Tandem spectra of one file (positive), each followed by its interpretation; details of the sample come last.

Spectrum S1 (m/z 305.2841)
msms = {79.0544: (19, "C6H7+"), 81.0336: (100, "C5H5O+"), 81.0700: (33, "C6H9+"), 83.0856: (12, "C6H11+"), 91.0541: (31, "C7H7+"), 93.0699: (20, "C7H9+"), 95.0493: (12, "C6H7O+"), 95.0856: (31, "C7H11+"), 105.0700: (19, "C8H9+"), 107.0857: (12, "C8H11+ (C13H26O lost)"), 109.1012: (13, "C8H13+ (C13H24O lost)"), 119.0854: (25, "C9H11+ (C12H26O lost)"), 121.1011: 17, 123.0804: (13, "C8H11O+ (C13H26 lost)"), 133.1009: (18, "C10H13+ (C11H24O lost)"), 137.0961: (15, "C9H13O+ (C12H24 lost)"), 147.1167: (11, "C11H15+ (C10H22O lost)"), 305.2835: (54, "C21H37O+ precursor")}
The ion is C21H37O+. Retention 719 s.

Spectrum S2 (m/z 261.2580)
msms = {71.0859: (6, "C5H11+ (C14H22 lost)"), 79.0544: (27, "C6H7+ (C13H26 lost)"), 81.0700: (36, "C6H9+ (C13H24 lost)"), 83.0857: (7, "C6H11+ (C13H22 lost)"), 91.0543: (19, "C7H7+ (C12H26 lost)"), 93.0699: (100, "C7H9+ (C12H24 lost)"), 95.0491: 12, 95.0855: (26, "C7H11+ (C12H22 lost)"), 97.1011: (4, "C7H13+ (C12H20 lost)"), 107.0855: (36, "C8H11+ (C11H22 lost)"), 109.1011: (5, "C8H13+ (C11H20 lost)"), 121.1011: 29, 123.1165: (6, "C9H15+ (C10H18 lost)"), 135.1169: 42, 149.0122: 9, 149.1320: (16, "C11H17+ (C8H16 lost)"), 261.2574: (28, "C19H33+ precursor")}
The ion is C19H33+. Retention 720 s.

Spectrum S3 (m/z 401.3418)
msms = {79.0544: (4, "C6H7+"), 81.0698: (6, "C6H9+"), 95.0856: (5, "C7H11+"), 97.0650: (12, "C6H9O+"), 107.0854: (4, "C8H11+"), 109.0650: (15, "C7H9O+"), 121.0644: (8, "C8H9O+"), 135.0805: (8, "C9H11O+"), 137.0596: (63, "C8H9O2+"), 149.0961: (8, "C10H13O+"), 151.0754: (7, "C9H11O2+"), 163.0754: (100, "C10H11O2+"), 177.0909: (75, "C11H13O2+"), 191.1065: (68, "C12H15O2+"), 401.3422: (11, "C27H45O2+ precursor")}
The ion is C27H45O2+. Retention 721 s.

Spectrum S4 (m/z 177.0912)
msms = {91.0544: (3, "C7H7+ (C4H6O2 lost)"), 93.0701: (2, "C7H9+ (C4H4O2 lost)"), 94.8999: 4, 95.0851: (2, "C7H11+ (C4H2O2 lost)"), 97.0286: (2, "C5H5O2+ (C6H8 lost)"), 105.0697: (2, "C8H9+ (C3H4O2 lost)"), 107.0855: (3, "C8H11+ (C3H2O2 lost)"), 109.0649: (2, "C7H9O+ (C4H4O lost)"), 121.0648: (22, "C8H9O+ (C3H4O lost)"), 121.1012: 4, 131.0856: (5, "C10H11+ (CH2O2 lost)"), 135.9263: 4, 144.9660: 2, 149.0961: (24, "C10H13O+ (CO lost)"), 153.9371: 12, 159.0805: (4, "C11H11O+ (H2O lost)"), 162.0675: (5, "C10H10O2+•"), 177.0910: (100, "C11H13O2+ precursor")}
The ion is C11H13O2+. Retention 721 s.

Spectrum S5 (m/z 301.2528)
msms = {79.0543: (32, "C6H7+"), 81.0336: (74, "C5H5O+"), 81.0700: (40, "C6H9+"), 83.0858: (12, "C6H11+"), 91.0542: (19, "C7H7+"), 93.0698: (25, "C7H9+"), 95.0491: (100, "C6H7O+"), 95.0856: (41, "C7H11+"), 107.0491: (30, "C7H7O+ (C14H26 lost)"), 109.1015: (19, "C8H13+ (C13H20O lost)"), 119.0858: (16, "C9H11+ (C12H22O lost)"), 121.1012: 29, 133.1009: (19, "C10H13+ (C11H20O lost)"), 147.1169: (16, "C11H15+ (C10H18O lost)"), 157.1014: (14, "C12H13+ (C9H20O lost)"), 171.1168: (15, "C13H15+ (C8H18O lost)"), 219.2116: (13, "C16H27+ (C5H6O lost)"), 301.2527: (53, "C21H33O+ precursor")}
The ion is C21H33O+. Retention 722 s.
Ranked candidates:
  2-[(1E,8Z,11Z)-heptadeca-1,8,11-trienyl]furan, CCCCCC=CCC=CCCCCCC=Cc1ccco1 as [M+H]+ 44%
  1,4-Epoxy-16-hydroxyheneicos-1,3,12,14-tetraene, CCCCCC(O)C=CC=CCCCCCCCc1ccco1 as [M+H-H2O]+ 9%
  none of these 47%

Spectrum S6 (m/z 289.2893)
msms = {79.0544: (29, "C6H7+"), 81.0701: (39, "C6H9+"), 83.0856: (7, "C6H11+"), 90.9768: 7, 91.0543: (19, "C7H7+ (C14H30 lost)"), 93.0699: (100, "C7H9+ (C14H28 lost)"), 95.0492: 8, 95.0855: (26, "C7H11+ (C14H26 lost)"), 97.1014: (5, "C7H13+ (C14H24 lost)"), 107.0856: (37, "C8H11+ (C13H26 lost)"), 109.1012: (8, "C8H13+ (C13H24 lost)"), 121.1012: 23, 135.1168: 48, 149.1325: (15, "C11H17+ (C10H20 lost)"), 289.2888: (25, "C21H37+ precursor")}
The ion is C21H37+. Retention 726 s.

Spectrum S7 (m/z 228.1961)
msms = {81.0700: (46, "C6H9+ (C7H17NO2 lost)"), 83.0857: (35, "C6H11+ (C7H15NO2 lost)"), 93.0699: (13, "C7H9+ (C6H17NO2 lost)"), 95.0855: (100, "C7H11+ (C6H15NO2 lost)"), 97.0648: (7, "C6H9O+ (C7H17NO lost)"), 97.1012: (22, "C7H13+ (C6H13NO2 lost)"), 105.0700: (7, "C8H9+ (C5H17NO2 lost)"), 107.0856: (7, "C8H11+ (C5H15NO2 lost)"), 109.1012: (50, "C8H13+ (C5H13NO2 lost)"), 119.0855: (18, "C9H11+ (C4H15NO2 lost)"), 123.1168: (8, "C9H15+ (C4H11NO2 lost)"), 133.1011: (16, "C10H13+ (C3H13NO2 lost)"), 147.1168: (10, "C11H15+ (C2H11NO2 lost)"), 163.9405: 9, 163.9645: 8, 175.1481: (42, "C13H19+ (2 H2O + NH3 lost)"), 193.1586: (21, "C13H21O+ (H2O + NH3 lost)"), 228.1960: (10, "C13H26NO2+ precursor")}
The ion is C13H26NO2+. Retention 727 s.

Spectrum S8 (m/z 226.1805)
msms = {79.0544: (34, "C6H7+ (C7H17NO2 lost)"), 81.0700: (100, "C6H9+ (C7H15NO2 lost)"), 83.0856: (25, "C6H11+ (C7H13NO2 lost)"), 93.0700: (36, "C7H9+ (C6H15NO2 lost)"), 95.0855: (86, "C7H11+ (C6H13NO2 lost)"), 107.0855: (60, "C8H11+ (C5H13NO2 lost)"), 114.9560: 19, 116.9720: 24, 117.9797: 31, 121.1010: 30, 131.0855: (43, "C10H11+ (C3H13NO2 lost)"), 161.9696: 30, 163.1481: (25, "C12H19+ (CH5NO2 lost)"), 173.1324: (65, "C13H17+ (2 H2O + NH3 lost)"), 180.1747: (19, "C12H22N+ (CH2O2 lost)"), 191.1427: (18, "C13H19O+ (H2O + NH3 lost)"), 209.1534: (23, "C13H21O2+ (NH3 lost)"), 226.1801: (51, "C13H24NO2+ precursor")}
Level 3: related to the [M+H-H2O]+ ion of Brassylic acid, O=C(O)CCCCCCCCCCCC(=O)O, with +HN -O (-0.9840 Da). 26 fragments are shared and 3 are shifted. Ion formula C13H24NO2+. The link is tentative. Retention 727 s.

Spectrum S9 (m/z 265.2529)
msms = {79.0545: (17, "C6H7+ (C12H26O lost)"), 81.0701: (75, "C6H9+ (C12H24O lost)"), 83.0857: (45, "C6H11+ (C12H22O lost)"), 93.0701: (22, "C7H9+ (C11H24O lost)"), 95.0856: (59, "C7H11+ (C11H22O lost)"), 97.1013: (39, "C7H13+ (C11H20O lost)"), 107.0856: (26, "C8H11+ (C10H22O lost)"), 109.1014: (35, "C8H13+ (C10H20O lost)"), 111.1168: (13, "C8H15+ (C10H18O lost)"), 121.1012: 38, 122.0711: 14, 123.1168: (22, "C9H15+ (C9H18O lost)"), 135.1167: 34, 149.1326: (21, "C11H17+ (C7H16O lost)"), 163.1482: (20, "C12H19+ (C6H14O lost)"), 177.1637: (12, "C13H21+ (C5H12O lost)"), 247.2422: (54, "C18H31+ (H2O lost)"), 265.2524: (100, "C18H33O+ precursor")}
The ion is C18H33O+. Retention 729 s.

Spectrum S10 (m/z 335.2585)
msms = {72.0811: 24, 79.0544: (11, "C6H7+"), 81.0700: (29, "C6H9+"), 83.0858: (14, "C6H11+"), 93.0701: (18, "C7H9+"), 95.0854: (32, "C7H11+"), 98.0601: 13, 107.0855: (11, "C8H11+"), 109.1012: (14, "C8H13+"), 119.0858: (9, "C9H11+"), 121.1013: 11, 123.1171: (9, "C9H15+"), 133.1010: (9, "C10H13+"), 135.0807: (7, "C9H11O+"), 149.1327: (10, "C11H17+ (C10H18O3 lost)"), 151.1115: (21, "C10H15O+ (C11H20O2 lost)"), 303.2303: 8, 335.2579: (100, "C21H35O3+ precursor")}
The ion is C21H35O3+. Retention 729 s.

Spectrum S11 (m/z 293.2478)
msms = {79.0543: (15, "C6H7+"), 81.0701: (100, "C6H9+"), 91.0540: (7, "C7H7+"), 93.0699: (18, "C7H9+"), 95.0855: (91, "C7H11+ (C12H22O2 lost)"), 107.0855: (15, "C8H11+ (C11H22O2 lost)"), 109.1012: (61, "C8H13+ (C11H20O2 lost)"), 119.0852: (6, "C9H11+ (C10H22O2 lost)"), 121.1013: 16, 123.1167: (30, "C9H15+ (C10H18O2 lost)"), 135.1171: 11, 137.1325: (13, "C10H17+ (C9H16O2 lost)"), 147.1171: (9, "C11H15+ (C8H18O2 lost)"), 173.1322: 13, 184.8887: 9, 187.1470: 6, 261.2211: (18, "C18H29O+ (CH4O lost)"), 293.2463: (37, "C19H33O2+ precursor")}
Ion C19H33O2+, likely [M+H]+ of C19H32O2; structure open. Retention 730 s.

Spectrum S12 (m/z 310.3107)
msms = {72.0447: (11, "C3H6NO+"), 83.0856: (4, "C6H11+"), 97.1011: (4, "C7H13+"), 143.8442: 2, 180.1083: 2, 184.8883: 3, 254.2481: (20, "C16H32NO+ (C4H8 lost)"), 310.3102: (100, "C20H40NO+ precursor")}
The ion is C20H40NO+. Retention 732 s.

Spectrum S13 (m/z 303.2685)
msms = {79.0544: (28, "C6H7+"), 81.0336: (72, "C5H5O+"), 81.0700: (47, "C6H9+"), 83.0855: (23, "C6H11+"), 91.0543: (32, "C7H7+"), 93.0699: (41, "C7H9+"), 95.0855: (58, "C7H11+"), 105.0699: (30, "C8H9+ (C13H26O lost)"), 107.0853: (25, "C8H11+ (C13H24O lost)"), 109.1012: (24, "C8H13+ (C13H22O lost)"), 119.0854: (32, "C9H11+ (C12H24O lost)"), 121.1012: 39, 123.0805: (19, "C8H11O+ (C13H24 lost)"), 131.0855: (25, "C10H11+ (C11H24O lost)"), 133.1010: (26, "C10H13+ (C11H22O lost)"), 135.1165: 22, 285.2574: (26, "C21H33+ (H2O lost)"), 303.2684: (100, "C21H35O+ precursor")}
The ion is C21H35O+. Retention 737 s.

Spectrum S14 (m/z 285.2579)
msms = {81.0700: (9, "C6H9+"), 91.0542: (14, "C7H7+ (C14H26 lost)"), 95.0855: (10, "C7H11+ (C14H22 lost)"), 105.0699: (19, "C8H9+ (C13H24 lost)"), 116.9718: 16, 117.0699: (17, "C9H9+ (C12H24 lost)"), 119.0855: (15, "C9H11+ (C12H22 lost)"), 131.0854: (33, "C10H11+ (C11H22 lost)"), 133.1011: (14, "C10H13+ (C11H20 lost)"), 145.1011: (42, "C11H13+ (C10H20 lost)"), 159.1170: (43, "C12H15+ (C9H18 lost)"), 173.1327: (18, "C13H17+ (C8H16 lost)"), 210.8836: 14, 228.8948: 10, 233.8992: 26, 238.8795: 15, 261.8953: 27, 285.2578: (100, "C21H33+ precursor")}
The ion is C21H33+. Retention 738 s.

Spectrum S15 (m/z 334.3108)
msms = {72.0446: (4, "C3H6NO+"), 76.9250: 4, 79.0543: (6, "C6H7+"), 80.0590: 3, 81.0700: (15, "C6H9+"), 91.0547: (3, "C7H7+"), 93.0699: (6, "C7H9+"), 95.0855: (12, "C7H11+"), 98.0601: (7, "C5H8NO+"), 107.0854: (7, "C8H11+"), 109.1007: (6, "C8H13+"), 110.8861: 3, 121.1008: 5, 128.1070: (5, "C7H14NO+"), 179.1875: 4, 260.9402: 4, 288.8805: 4, 334.3101: (100, "C22H40NO+ precursor")}
The ion is C22H40NO+. Retention 738 s.

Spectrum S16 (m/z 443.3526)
msms = {79.0543: (9, "C6H7+"), 81.0700: (31, "C6H9+"), 83.0855: (14, "C6H11+"), 93.0699: (10, "C7H9+"), 95.0855: (35, "C7H11+"), 97.1010: (7, "C7H13+"), 107.0856: (8, "C8H11+"), 109.1011: (18, "C8H13+"), 119.0855: (8, "C9H11+"), 121.1008: 7, 123.1167: (8, "C9H15+"), 135.1162: 7, 139.0751: (7, "C8H11O2+"), 149.0961: (12, "C10H13O+"), 165.0911: (100, "C10H13O2+"), 177.0897: 8, 205.1219: (16, "C13H17O2+"), 443.3512: (16, "C29H47O3+ precursor")}
The ion is C29H47O3+. Retention 739 s.

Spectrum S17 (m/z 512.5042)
msms = {70.0655: (9, "C4H8N+"), 71.0860: (6, "C5H11+"), 85.1013: (4, "C6H13+"), 88.0758: (19, "C4H10NO+"), 95.0856: (4, "C7H11+"), 102.0914: (16, "C5H12NO+"), 255.2318: (4, "C16H31O2+"), 256.2635: (79, "C16H34NO+"), 274.2747: (5, "C16H36NO2+"), 283.2631: (74, "C18H35O2+"), 284.2949: (3, "C18H38NO+"), 512.5036: (100, "C32H66NO3+ precursor")}
The ion is C32H66NO3+. Retention 741 s.

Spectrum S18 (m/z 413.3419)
msms = {81.0701: (10, "C6H9+"), 83.0856: (8, "C6H11+"), 95.0856: (13, "C7H11+"), 97.1012: (7, "C7H13+"), 109.1013: (5, "C8H13+"), 111.1170: (5, "C8H15+"), 123.1170: (5, "C9H15+"), 135.0802: (5, "C9H11O+"), 149.0956: (5, "C10H13O+"), 151.0754: (100, "C9H11O2+"), 165.0908: (28, "C10H13O2+"), 177.0913: (24, "C11H13O2+"), 189.0909: (8, "C12H13O2+"), 191.1066: (34, "C12H15O2+"), 203.1065: (8, "C13H15O2+"), 205.1223: (25, "C13H17O2+"), 217.1217: (5, "C14H17O2+ (C14H28 lost)"), 413.3416: (49, "C28H45O2+ precursor")}
The ion is C28H45O2+. Retention 742 s.

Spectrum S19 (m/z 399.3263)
msms = {81.0700: (24, "C6H9+"), 93.0700: (11, "C7H9+"), 95.0854: (19, "C7H11+"), 97.0646: (13, "C6H9O+"), 105.0696: (17, "C8H9+"), 107.0855: (10, "C8H11+"), 109.1013: (14, "C8H13+"), 121.1011: 23, 135.1164: 14, 145.1012: (16, "C11H13+"), 149.1325: (11, "C11H17+"), 159.1168: (11, "C12H15+"), 161.1324: (21, "C12H17+"), 217.1952: (12, "C16H25+ (C11H18O2 lost)"), 255.2107: (100, "C19H27+ (C8H16O2 lost)"), 285.2581: (34, "C21H33+ (C6H10O2 lost)"), 381.3152: (25, "C27H41O+ (H2O lost)"), 399.3257: (43, "C27H43O2+ precursor")}
Ion C27H43O2+, likely [M+H]+ of C27H42O2; structure open. Class: Prenol lipids. Retention 742 s.
Ranked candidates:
  CC1CCC2(OC1)OC1C=C3C4CCC5CCCCC5(C)C4CCC3(C)C1C2C as [M+H]+ 30%
  Tigogenin, CC1CCC2(OC1)OC1CC3C4CCC5CC(O)CCC5(C)C4CCC3(C)C1C2C as [M+H-H2O]+ 20%
  CC1C2C(CC3C4CC=C5CCCCC5(C)C4CCC32C)OC12CCC(C)(C)O2 as [M+H]+ 3%
  none of these 47%

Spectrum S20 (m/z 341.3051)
msms = {71.0857: (16, "C5H11+"), 79.0543: (7, "C6H7+"), 81.0701: (95, "C6H9+"), 83.0855: (36, "C6H11+"), 85.1011: (8, "C6H13+"), 93.0697: (8, "C7H9+"), 95.0855: (100, "C7H11+"), 97.1012: (27, "C7H13+"), 109.1012: (54, "C8H13+"), 111.1167: (13, "C8H15+"), 123.1169: (20, "C9H15+"), 137.1322: (8, "C10H17+"), 199.8877: 5, 212.7691: 5, 214.8242: 4, 233.8299: 5, 323.1213: 5, 341.3052: (13, "C21H41O3+ precursor")}
The ion is C21H41O3+. Retention 747 s.

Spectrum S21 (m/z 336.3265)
msms = {71.0858: (3, "C5H11+"), 72.0446: (3, "C3H6NO+"), 74.0966: (6, "C4H12N+"), 81.0700: (15, "C6H9+"), 83.0857: (12, "C6H11+"), 85.1012: (2, "C6H13+"), 93.0697: (3, "C7H9+"), 95.0856: (15, "C7H11+"), 97.1011: (8, "C7H13+"), 98.0600: (2, "C5H8NO+"), 109.1012: (8, "C8H13+"), 111.1162: (2, "C8H15+"), 121.1011: 2, 123.1167: (3, "C9H15+"), 137.1327: (2, "C10H17+ (C12H25NO lost)"), 154.1228: (2, "C9H16NO+ (C13H26 lost)"), 263.2370: (2, "C18H31O+ (C4H11N lost)"), 336.3260: (100, "C22H42NO+ precursor")}
The ion is C22H42NO+. Retention 749 s.

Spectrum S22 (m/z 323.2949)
msms = {81.0700: (9, "C6H9+"), 87.0442: (9, "C4H7O2+"), 95.0491: (33, "C6H7O+"), 95.0856: (9, "C7H11+"), 113.0597: (100, "C6H9O2+"), 323.2939: (28, "C21H39O2+ precursor")}
Ion C21H39O2+, likely [M+H]+ of C21H38O2; structure open. Retention 750 s.
Ranked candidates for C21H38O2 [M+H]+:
  pentadecyl (2E,4E)-hexa-2,4-dienoate, CC=CC=CC(=O)OCCCCCCCCCCCCCCC 18%
  none of these 82%

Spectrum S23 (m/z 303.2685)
msms = {79.0545: (33, "C6H7+"), 81.0336: (66, "C5H5O+"), 81.0700: (56, "C6H9+"), 83.0857: (25, "C6H11+"), 91.0543: (43, "C7H7+"), 93.0699: (42, "C7H9+"), 95.0855: (56, "C7H11+"), 105.0699: (27, "C8H9+ (C13H26O lost)"), 107.0854: (29, "C8H11+ (C13H24O lost)"), 109.1011: (24, "C8H13+ (C13H22O lost)"), 119.0854: (29, "C9H11+ (C12H24O lost)"), 121.1011: 36, 131.0854: (25, "C10H11+ (C11H24O lost)"), 133.1010: (27, "C10H13+ (C11H22O lost)"), 135.1168: 19, 145.1011: (23, "C11H13+ (C10H22O lost)"), 285.2575: (27, "C21H33+ (H2O lost)"), 303.2684: (100, "C21H35O+ precursor")}
The ion is C21H35O+. Retention 752 s.
Ranked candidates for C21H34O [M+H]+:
  2-[(8Z,11Z)-heptadeca-8,11-dienyl]furan, CCCCCC=CCC=CCCCCCCCc1ccco1 11%
  none of these 89%

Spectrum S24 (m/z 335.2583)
msms = {79.0544: (39, "C6H7+"), 81.0700: (85, "C6H9+"), 83.0855: (10, "C6H11+"), 91.0543: (18, "C7H7+"), 93.0699: (46, "C7H9+"), 95.0855: (73, "C7H11+"), 105.0700: (18, "C8H9+"), 107.0855: (26, "C8H11+"), 109.1012: (39, "C8H13+"), 119.0856: (14, "C9H11+"), 121.1012: 21, 123.1171: (14, "C9H15+"), 131.0860: (9, "C10H11+"), 133.1010: (11, "C10H13+"), 135.1166: 17, 145.1008: (8, "C11H13+ (C10H22O3 lost)"), 261.2209: (10, "C18H29O+ (C3H6O2 lost)"), 335.2580: (100, "C21H35O3+ precursor")}
The ion is C21H35O3+. Retention 755 s.

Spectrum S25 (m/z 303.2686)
msms = {79.0543: (41, "C6H7+"), 81.0336: (80, "C5H5O+"), 81.0700: (70, "C6H9+"), 83.0857: (32, "C6H11+"), 91.0543: (45, "C7H7+"), 93.0698: (50, "C7H9+"), 95.0855: (59, "C7H11+"), 97.1012: (24, "C7H13+"), 105.0698: (26, "C8H9+ (C13H26O lost)"), 107.0854: (34, "C8H11+ (C13H24O lost)"), 109.1010: (30, "C8H13+ (C13H22O lost)"), 119.0855: (30, "C9H11+ (C12H24O lost)"), 121.1012: 55, 131.0856: (26, "C10H11+ (C11H24O lost)"), 133.1010: (25, "C10H13+ (C11H22O lost)"), 135.1169: 30, 285.2578: (36, "C21H33+ (H2O lost)"), 303.2687: (100, "C21H35O+ precursor")}
The ion is C21H35O+. Retention 766 s.

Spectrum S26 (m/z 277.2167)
msms = {79.0545: (27, "C6H7+ (C12H22O2 lost)"), 81.0700: (35, "C6H9+ (C12H20O2 lost)"), 83.0857: (16, "C6H11+ (C12H18O2 lost)"), 91.0543: (26, "C7H7+ (C11H22O2 lost)"), 93.0699: (51, "C7H9+ (C11H20O2 lost)"), 95.0491: (38, "C6H7O+ (C12H22O lost)"), 95.0856: (36, "C7H11+ (C11H18O2 lost)"), 105.0701: (22, "C8H9+ (C10H20O2 lost)"), 107.0853: (34, "C8H11+ (C10H18O2 lost)"), 109.1010: (16, "C8H13+ (C10H16O2 lost)"), 111.0805: (13, "C7H11O+ (C11H18O lost)"), 121.1011: 25, 133.1011: (24, "C10H13+ (C8H16O2 lost)"), 135.1168: 21, 147.1167: (14, "C11H15+ (C7H14O2 lost)"), 149.1326: (20, "C11H17+ (C7H12O2 lost)"), 163.1109: (12, "C11H15O+ (C7H14O lost)"), 277.2166: (100, "C18H29O2+ precursor")}
The ion is C18H29O2+. Retention 768 s.

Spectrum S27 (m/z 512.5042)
msms = {70.0655: (6, "C4H8N+"), 71.0859: (4, "C5H11+"), 81.0703: (3, "C6H9+"), 85.1016: (3, "C6H13+"), 88.0759: (15, "C4H10NO+"), 95.0855: (4, "C7H11+"), 102.0913: (15, "C5H12NO+"), 228.2328: (7, "C14H30NO+"), 256.2637: (68, "C16H34NO+"), 274.2762: 5, 283.2632: (58, "C18H35O2+"), 283.2950: 4, 311.2958: 7, 512.5038: (100, "C32H66NO3+ precursor")}
The ion is C32H66NO3+. Retention 772 s.

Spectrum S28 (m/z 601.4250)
msms = {81.0701: (30, "C6H9+"), 93.0701: (34, "C7H9+"), 95.0855: (34, "C7H11+"), 105.0697: (29, "C8H9+"), 107.0856: (24, "C8H11+"), 109.1012: (17, "C8H13+"), 119.0855: (39, "C9H11+"), 121.1015: 24, 131.0856: (20, "C10H11+"), 133.1010: (31, "C10H13+"), 137.0961: (19, "C9H13O+"), 145.1011: (24, "C11H13+"), 147.0804: (23, "C10H11O+"), 159.1170: (24, "C12H15+"), 165.0913: (63, "C10H13O2+"), 203.1430: (30, "C14H19O+"), 221.1537: (100, "C14H21O2+"), 601.4249: (16, "C40H57O4+ precursor")}
The ion is C40H57O4+. Retention 776 s.

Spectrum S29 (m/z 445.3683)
msms = {81.0700: (8, "C6H9+"), 83.0856: (13, "C6H11+"), 95.0855: (8, "C7H11+"), 97.1015: (6, "C7H13+"), 109.1011: (4, "C8H13+"), 137.0962: (5, "C9H13O+"), 149.0962: (10, "C10H13O+"), 151.0756: (4, "C9H11O2+"), 163.1119: (6, "C11H15O+"), 165.0910: (100, "C10H13O2+"), 177.0912: (9, "C11H13O2+"), 191.1067: (8, "C12H15O2+"), 203.1067: (7, "C13H15O2+"), 205.1224: (16, "C13H17O2+"), 427.3569: (13, "C29H47O2+ (H2O lost)"), 428.3655: 7, 445.3650: (5, "C29H49O3+ precursor")}
The ion is C29H49O3+. Retention 782 s.

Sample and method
Organisms in the study include: Homo sapiens, Solanum lycopersicum
MS platform: Q Exactive
Method: C18-polar chromatography, positive mode, Q Exactive
Material: mixture of extracts
Group: mixture percent fecal 1_fecal 2_tomato_serum: 20_20_40_20
Extract: 70/30 methanol/water, SPE
Dataset: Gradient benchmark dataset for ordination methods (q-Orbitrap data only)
